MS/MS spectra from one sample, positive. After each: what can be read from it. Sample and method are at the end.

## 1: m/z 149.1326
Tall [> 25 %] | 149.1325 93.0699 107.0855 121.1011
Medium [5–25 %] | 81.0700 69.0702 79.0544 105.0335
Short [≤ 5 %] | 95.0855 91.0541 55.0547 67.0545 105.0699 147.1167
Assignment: The ion is C11H17+. Estimated probability 1.00. Elutes at 734 s.
Annotated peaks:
55.0547 C4H7+ (loss of C7H10)
67.0545 C5H7+ (loss of C6H10)
69.0702 C5H9+ (loss of C6H8)
79.0544 C6H7+ (loss of C5H10)
81.0700 C6H9+ (loss of C5H8)
91.0541 C7H7+ (loss of C4H10)
93.0699 C7H9+ (loss of C4H8)
95.0855 C7H11+ (loss of C4H6)
107.0855 C8H11+ (loss of C3H6)
121.1011 C9H13+ (loss of C2H4)
149.1325 precursor

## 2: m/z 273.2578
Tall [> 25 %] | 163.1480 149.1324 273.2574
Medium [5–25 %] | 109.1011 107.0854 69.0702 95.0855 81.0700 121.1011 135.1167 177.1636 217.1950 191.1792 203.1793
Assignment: The ion is C20H33+. Estimated probability 1.00. Elutes at 734 s.
Annotated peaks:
69.0702 C5H9+
81.0700 C6H9+
95.0855 C7H11+
107.0854 C8H11+
109.1011 C8H13+
121.1011 C9H13+
135.1167 C10H15+
149.1324 C11H17+
163.1480 C12H19+
177.1636 C13H21+ (loss of C7H12)
191.1792 C14H23+ (loss of C6H10)
203.1793 C15H23+ (loss of C5H10)
217.1950 C16H25+ (loss of C4H8)
273.2574 precursor

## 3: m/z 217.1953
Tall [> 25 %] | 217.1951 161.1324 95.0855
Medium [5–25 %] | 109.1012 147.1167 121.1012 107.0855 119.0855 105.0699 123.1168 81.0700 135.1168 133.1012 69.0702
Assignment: The ion is C16H25+. Estimated probability 1.00. Elutes at 735 s.
Annotated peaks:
69.0702 C5H9+
81.0700 C6H9+
95.0855 C7H11+
105.0699 C8H9+
107.0855 C8H11+
109.1012 C8H13+
119.0855 C9H11+ (loss of C7H14)
121.1012 C9H13+ (loss of C7H12)
123.1168 C9H15+ (loss of C7H10)
133.1012 C10H13+ (loss of C6H12)
135.1168 C10H15+ (loss of C6H10)
147.1167 C11H15+ (loss of C5H10)
161.1324 C12H17+ (loss of C4H8)
217.1951 precursor

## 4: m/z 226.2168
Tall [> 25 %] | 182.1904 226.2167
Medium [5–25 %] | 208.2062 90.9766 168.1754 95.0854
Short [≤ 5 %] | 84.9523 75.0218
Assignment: The ion is C14H28NO+. Estimated probability 0.95. Elutes at 775 s.
Annotated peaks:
95.0854 C7H11+
168.1754 C11H22N+ (loss of C3H6O)
182.1904 C12H24N+ (loss of C2H4O)
208.2062 C14H26N+ (loss of H2O)
226.2167 precursor

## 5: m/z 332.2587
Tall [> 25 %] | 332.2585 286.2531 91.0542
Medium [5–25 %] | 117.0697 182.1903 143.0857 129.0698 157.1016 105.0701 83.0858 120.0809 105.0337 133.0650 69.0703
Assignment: The ion is C21H34NO2+. Estimated probability 0.98. Elutes at 787 s.
Annotated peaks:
69.0703 C5H9+
83.0858 C6H11+
91.0542 C7H7+
105.0337 C7H5O+
105.0701 C8H9+
117.0697 C9H9+
120.0809 C8H10N+
129.0698 C10H9+
133.0650 C9H9O+
143.0857 C11H11+
157.1016 C12H13+
182.1903 C12H24N+
286.2531 C20H32N+ (loss of CH2O2)
332.2585 precursor

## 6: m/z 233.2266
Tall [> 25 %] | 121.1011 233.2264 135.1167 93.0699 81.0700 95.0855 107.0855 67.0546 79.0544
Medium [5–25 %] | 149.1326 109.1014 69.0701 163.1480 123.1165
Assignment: The ion is C17H29+. Estimated probability 1.00. Elutes at 834 s.
Annotated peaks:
67.0546 C5H7+
69.0701 C5H9+
79.0544 C6H7+
81.0700 C6H9+
93.0699 C7H9+
95.0855 C7H11+
107.0855 C8H11+
109.1014 C8H13+
121.1011 C9H13+
123.1165 C9H15+
135.1167 C10H15+ (loss of C7H14)
149.1326 C11H17+ (loss of C6H12)
163.1480 C12H19+ (loss of C5H10)
233.2264 precursor

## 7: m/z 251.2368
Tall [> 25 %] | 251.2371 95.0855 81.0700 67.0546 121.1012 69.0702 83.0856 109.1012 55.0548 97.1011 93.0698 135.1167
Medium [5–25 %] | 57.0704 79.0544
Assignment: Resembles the [M+H-H2O]+ spectrum of FA 18:1 (m/z 265.2526); the precursor differs by -CH2. That gives C17H31O+. Elutes at 842 s.
Annotated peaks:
55.0548 C4H7+
57.0704 C4H9+
67.0546 C5H7+
69.0702 C5H9+
79.0544 C6H7+
81.0700 C6H9+
83.0856 C6H11+
93.0698 C7H9+
95.0855 C7H11+
97.1011 C7H13+
109.1012 C8H13+
121.1012 C9H13+
135.1167 C10H15+
251.2371 precursor

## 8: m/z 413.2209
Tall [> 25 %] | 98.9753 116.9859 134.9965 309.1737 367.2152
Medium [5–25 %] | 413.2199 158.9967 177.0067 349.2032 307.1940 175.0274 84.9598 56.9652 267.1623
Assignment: Not annotated. Elutes at 843 s.

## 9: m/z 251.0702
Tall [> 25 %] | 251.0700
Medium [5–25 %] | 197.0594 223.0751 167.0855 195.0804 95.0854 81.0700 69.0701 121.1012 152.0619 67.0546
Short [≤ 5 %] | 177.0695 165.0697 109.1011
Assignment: Tentative composition C16H11O3+. Estimated probability 0.89. Elutes at 848 s.
Annotated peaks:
152.0619 C12H8+•
165.0697 C13H9+ (loss of C3H2O3)
167.0855 C13H11+ (loss of C3O3)
177.0695 C14H9+ (loss of C2H2O3)
195.0804 C14H11O+ (loss of C2O2)
197.0594 C13H9O2+ (loss of C3H2O)
223.0751 C15H11O2+ (loss of CO)
251.0700 precursor

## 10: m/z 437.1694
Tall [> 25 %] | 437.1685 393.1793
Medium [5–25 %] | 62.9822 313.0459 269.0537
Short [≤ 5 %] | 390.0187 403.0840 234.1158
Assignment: Unknown. Elutes at 849 s.

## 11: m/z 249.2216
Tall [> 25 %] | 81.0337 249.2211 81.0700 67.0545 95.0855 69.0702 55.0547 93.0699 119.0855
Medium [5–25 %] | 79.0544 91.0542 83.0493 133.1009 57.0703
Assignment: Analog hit: FA 18:1 | [M+H-H2O]+ | delta -16.0313 | -CH4. That gives C17H29O+. The scaffold is a hypothesis. Elutes at 872 s.
Annotated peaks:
55.0547 C4H7+
57.0703 C4H9+
67.0545 C5H7+
69.0702 C5H9+
79.0544 C6H7+
81.0337 C5H5O+
81.0700 C6H9+
83.0493 C5H7O+
91.0542 C7H7+
93.0699 C7H9+
95.0855 C7H11+
119.0855 C9H11+
133.1009 C10H13+
249.2211 precursor

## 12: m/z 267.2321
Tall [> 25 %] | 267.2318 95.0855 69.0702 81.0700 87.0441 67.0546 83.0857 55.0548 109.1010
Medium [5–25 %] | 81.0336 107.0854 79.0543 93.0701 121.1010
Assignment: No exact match. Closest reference: FA 18:1 ([M+H-H2O]+ 265.2526), shifted by +1.9793 (+O -CH2). Ion formula C17H31O2+. The link is tentative. Elutes at 882 s.
Annotated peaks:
55.0548 C4H7+
67.0546 C5H7+
69.0702 C5H9+
79.0543 C6H7+
81.0336 C5H5O+
81.0700 C6H9+
83.0857 C6H11+
87.0441 C4H7O2+
93.0701 C7H9+
95.0855 C7H11+
107.0854 C8H11+
109.1010 C8H13+
121.1010 C9H13+
267.2318 precursor

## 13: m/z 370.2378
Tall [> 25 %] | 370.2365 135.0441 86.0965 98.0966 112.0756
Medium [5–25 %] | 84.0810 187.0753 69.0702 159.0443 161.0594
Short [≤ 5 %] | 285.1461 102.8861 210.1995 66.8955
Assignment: C23H32NO3+; most likely C23H31NO3 as [M+H]+. No structure assigned. Estimated probability 0.98. Elutes at 884 s.
Ranked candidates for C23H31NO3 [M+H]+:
O=C(C=CCCCCCCC=Cc1ccc2c(c1)OCO2)N1CCCCC1, p=0.47
none of these, p=0.53
Annotated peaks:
69.0702 C5H9+
84.0810 C5H10N+
86.0965 C5H12N+
98.0966 C6H12N+
112.0756 C6H10NO+
135.0441 C8H7O2+
159.0443 C10H7O2+
161.0594 C10H9O2+
187.0753 C12H11O2+
370.2365 precursor

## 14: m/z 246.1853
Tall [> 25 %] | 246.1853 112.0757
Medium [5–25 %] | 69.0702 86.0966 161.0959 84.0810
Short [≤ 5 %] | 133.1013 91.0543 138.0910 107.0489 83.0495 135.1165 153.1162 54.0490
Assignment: The ion is C16H24NO+. Estimated probability 0.91. Elutes at 895 s.
Annotated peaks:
69.0702 C5H9+
84.0810 C5H10N+
86.0966 C5H12N+
112.0757 C6H10NO+
133.1013 C10H13+
161.0959 C11H13O+ (loss of C5H11N)
246.1853 precursor

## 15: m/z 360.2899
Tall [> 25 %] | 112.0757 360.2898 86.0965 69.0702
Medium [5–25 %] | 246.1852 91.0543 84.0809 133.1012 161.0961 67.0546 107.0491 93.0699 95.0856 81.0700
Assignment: The ion is C23H38NO2+. Estimated probability 0.98. Elutes at 897 s.
Annotated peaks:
67.0546 C5H7+
69.0702 C5H9+
81.0700 C6H9+
84.0809 C5H10N+
86.0965 C5H12N+
91.0543 C7H7+
93.0699 C7H9+
95.0856 C7H11+
107.0491 C7H7O+
112.0757 C6H10NO+
133.1012 C10H13+
161.0961 C11H13O+
246.1852 C16H24NO+
360.2898 precursor

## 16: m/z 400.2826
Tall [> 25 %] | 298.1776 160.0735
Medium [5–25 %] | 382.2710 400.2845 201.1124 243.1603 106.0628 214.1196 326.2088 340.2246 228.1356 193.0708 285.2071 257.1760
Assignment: Not annotated. Elutes at 900 s.

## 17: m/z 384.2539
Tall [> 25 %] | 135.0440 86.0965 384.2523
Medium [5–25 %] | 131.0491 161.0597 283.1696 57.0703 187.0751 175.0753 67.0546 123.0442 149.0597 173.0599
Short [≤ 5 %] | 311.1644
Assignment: Level 2: guineensine | C24H33NO3 | [M+H]+ | CC(C)CNC(=O)C=CC=CCCCCCCC=Cc1ccc2c(c1)OCO2 Chain isomers are possible. Elutes at 918 s.
Annotated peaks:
57.0703 C4H9+
67.0546 C5H7+
86.0965 C5H12N+
123.0442 C7H7O2+
131.0491 C9H7O+
135.0440 C8H7O2+
149.0597 C9H9O2+
161.0597 C10H9O2+
173.0599 C11H9O2+
175.0753 C11H11O2+
187.0751 C12H11O2+
283.1696 C19H23O2+
311.1644 C20H23O3+ (loss of C4H11N)
384.2523 precursor

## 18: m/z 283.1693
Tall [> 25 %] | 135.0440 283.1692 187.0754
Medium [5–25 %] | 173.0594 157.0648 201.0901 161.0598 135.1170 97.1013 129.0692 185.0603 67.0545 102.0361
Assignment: The ion is C19H23O2+. Estimated probability 0.99. Elutes at 921 s.
Ranked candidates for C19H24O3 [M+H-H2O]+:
CC12CCC3c4cc5c(cc4CCC3C1CCC2O)OCO5, p=0.09
CC12CCC3c4ccc(O)c(C=O)c4CCC3C1CCC2O, p=0.05
none of these, p=0.86
Annotated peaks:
67.0545 C5H7+
97.1013 C7H13+
129.0692 C10H9+
135.0440 C8H7O2+
135.1170 C10H15+
157.0648 C11H9O+
161.0598 C10H9O2+
173.0594 C11H9O2+
185.0603 C12H9O2+ (loss of C7H14)
187.0754 C12H11O2+ (loss of C7H12)
201.0901 C13H13O2+ (loss of C6H10)
283.1692 precursor

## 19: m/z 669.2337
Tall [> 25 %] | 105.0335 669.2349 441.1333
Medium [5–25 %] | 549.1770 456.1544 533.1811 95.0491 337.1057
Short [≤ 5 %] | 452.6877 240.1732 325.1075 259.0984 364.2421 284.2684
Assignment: Not annotated. Elutes at 934 s.

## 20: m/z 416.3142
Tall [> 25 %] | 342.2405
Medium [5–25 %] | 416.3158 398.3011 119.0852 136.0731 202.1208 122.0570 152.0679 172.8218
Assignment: No annotation. Elutes at 945 s.

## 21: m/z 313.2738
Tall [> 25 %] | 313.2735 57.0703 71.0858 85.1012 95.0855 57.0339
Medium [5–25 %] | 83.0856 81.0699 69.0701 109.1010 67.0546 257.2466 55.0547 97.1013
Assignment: The ion is C19H37O3+. Likely class: Glycerolipids. Estimated probability 1.00. Elutes at 974 s.
Annotated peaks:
55.0547 C4H7+
57.0339 C3H5O+
57.0703 C4H9+
67.0546 C5H7+
69.0701 C5H9+
71.0858 C5H11+
81.0699 C6H9+
83.0856 C6H11+
85.1012 C6H13+
95.0855 C7H11+
97.1013 C7H13+
109.1010 C8H13+
257.2466 C16H33O2+ (loss of C3H4O)
313.2735 precursor

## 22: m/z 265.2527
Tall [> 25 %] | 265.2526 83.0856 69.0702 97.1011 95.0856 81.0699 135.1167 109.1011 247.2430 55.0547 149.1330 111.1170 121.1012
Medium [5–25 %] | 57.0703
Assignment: The ion is C18H33O+. Estimated probability 1.00. Elutes at 979 s.
Annotated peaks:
55.0547 C4H7+
57.0703 C4H9+
69.0702 C5H9+
81.0699 C6H9+
83.0856 C6H11+
95.0856 C7H11+
97.1011 C7H13+
109.1011 C8H13+
111.1170 C8H15+
121.1012 C9H13+
135.1167 C10H15+
149.1330 C11H17+
265.2526 precursor

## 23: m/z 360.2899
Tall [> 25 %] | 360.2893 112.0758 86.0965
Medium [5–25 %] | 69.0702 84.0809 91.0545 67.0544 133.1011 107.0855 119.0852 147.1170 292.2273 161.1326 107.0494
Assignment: The ion is C23H38NO2+. Estimated probability 0.98. Elutes at 1035 s.
Annotated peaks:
67.0544 C5H7+
69.0702 C5H9+
84.0809 C5H10N+
86.0965 C5H12N+
91.0545 C7H7+
107.0494 C7H7O+
107.0855 C8H11+
112.0758 C6H10NO+
119.0852 C9H11+
133.1011 C10H13+
147.1170 C11H15+
161.1326 C12H17+
292.2273 C18H30NO2+ (loss of C5H8)
360.2893 precursor

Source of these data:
Instrument: Q Exactive
Preparation in this study: Natural product library plates analysed by LC-MS/MS, Q Exactive, positive ionisation mode.
Method: Q Exactive, positive mode
Material: natural product library plate
Project: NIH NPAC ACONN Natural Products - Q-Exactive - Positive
